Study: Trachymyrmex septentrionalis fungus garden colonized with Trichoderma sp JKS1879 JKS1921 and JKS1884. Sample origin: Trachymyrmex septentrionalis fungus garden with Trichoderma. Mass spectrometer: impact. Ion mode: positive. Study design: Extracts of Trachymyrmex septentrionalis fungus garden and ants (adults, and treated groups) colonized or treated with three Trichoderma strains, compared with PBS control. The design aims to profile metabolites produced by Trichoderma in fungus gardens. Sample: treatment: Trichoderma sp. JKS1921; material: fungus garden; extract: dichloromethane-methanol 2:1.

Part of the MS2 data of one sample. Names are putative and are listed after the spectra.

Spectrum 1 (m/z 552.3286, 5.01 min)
{"ms2": [[184.0752,100,"C5H15NO4P+"],[104.1121,17],[464.2396,12],[185.0779,7]]}
Spectrum 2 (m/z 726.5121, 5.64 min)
{"ms2": [[354.2379,100],[439.2912,71],[425.2771,48],[326.2423,45,"C12H32N5O5+"],[496.3126,30],[355.2410,20],[440.2962,19],[256.1292,17],[510.3327,14,"C25H44N5O6+"],[426.2759,12,"C20H36N5O5+"]]}
Spectrum 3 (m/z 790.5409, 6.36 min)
{"ms2": [[790.5414,100,"precursor"],[184.0756,9],[501.3419,2],[215.1766,1],[222.1856,1,"C14H24NO+"],[185.0770,1],[468.3256,1,"C26H47NO4P+"],[285.1618,1,"C15H26O3P+"],[788.5226,1],[357.2207,1]]}
Spectrum 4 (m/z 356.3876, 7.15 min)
{"ms2": [[338.3780,100,"C23H48N+ (H2O lost)"],[296.3311,51,"C20H42N+ (C3H8O lost)"],[339.3805,27],[356.3890,18,"precursor"],[297.3328,16],[184.0764,9],[354.3741,8],[206.1905,5],[100.1178,5]]}
Spectrum 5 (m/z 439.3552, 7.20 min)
{"ms2": [[203.1810,100,"C15H23+"],[189.1646,57,"C14H21+"],[191.1799,55,"C14H23+"],[205.1958,32,"C15H25+"],[135.1202,25],[149.1353,23],[215.1794,22,"C16H23+"],[201.1649,22,"C15H21+"],[175.1508,21],[133.1035,17]]}
Spectrum 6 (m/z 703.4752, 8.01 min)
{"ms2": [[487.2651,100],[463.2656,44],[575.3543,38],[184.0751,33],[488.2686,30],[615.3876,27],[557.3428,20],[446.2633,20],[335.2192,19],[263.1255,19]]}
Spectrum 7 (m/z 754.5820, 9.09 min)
{"ms2": [[276.2682,100,"C19H34N+"],[280.2657,44,"C18H34NO+"],[259.2401,17],[277.2744,17],[376.3224,14,"C24H42NO2+"],[538.4999,14],[556.5106,13,"C37H66NO2+ (C6H14O7 lost)"],[294.2762,12],[510.5059,9,"C36H64N+"],[346.3105,9,"C23H40NO+"]]}
Spectrum 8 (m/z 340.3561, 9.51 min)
{"ms2": [[340.3571,100,"precursor"],[322.3467,15,"C22H44N+ (H2O lost)"],[97.1064,2],[323.3474,2],[98.0993,2],[109.1048,1],[95.0893,1],[308.3273,1]]}

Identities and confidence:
1 (552.3286): C26H51NO9P+; most likely C26H50NO9P as [M+H]+. No structure assigned. Likely class: Glycerophospholipids. Confidence 0.98.
2 (726.5121): C36H68N7O8+; most likely C36H67N7O8 as [M+H]+. No structure assigned. Likely class: Polypeptides.
3 (790.5409): Precursor ion composition C45H77NO8P+; no structure assigned.
4 (356.3876): C23H50NO+; most likely C23H49NO as [M+H]+. No structure assigned.
5 (439.3552): Composition C30H47O2+; not identified further. Likely class: Prenol lipids. Confidence 1.00.
6 (703.4752): Unknown.
7 (754.5820): Composition C43H80NO9+; not identified further. Confidence 0.99.
8 (340.3561): C22H46NO+; most likely C22H45NO as [M+H]+. No structure assigned. Confidence 0.91.
Candidates for C22H45NO [M+H]+, with the chance of each: 28% 2-[[(Z)-icos-11-enyl]amino]ethanol, CCCCCCCCC=CCCCCCCCCCCNCCO; 6% 3-(nonadec-1-enylamino)propan-1-ol, CCCCCCCCCCCCCCCCCC=CNCCCO; 3% CCCCCCCCCCCCCCCCC1CCC(O)C(C)N1 (in silico); 63% other
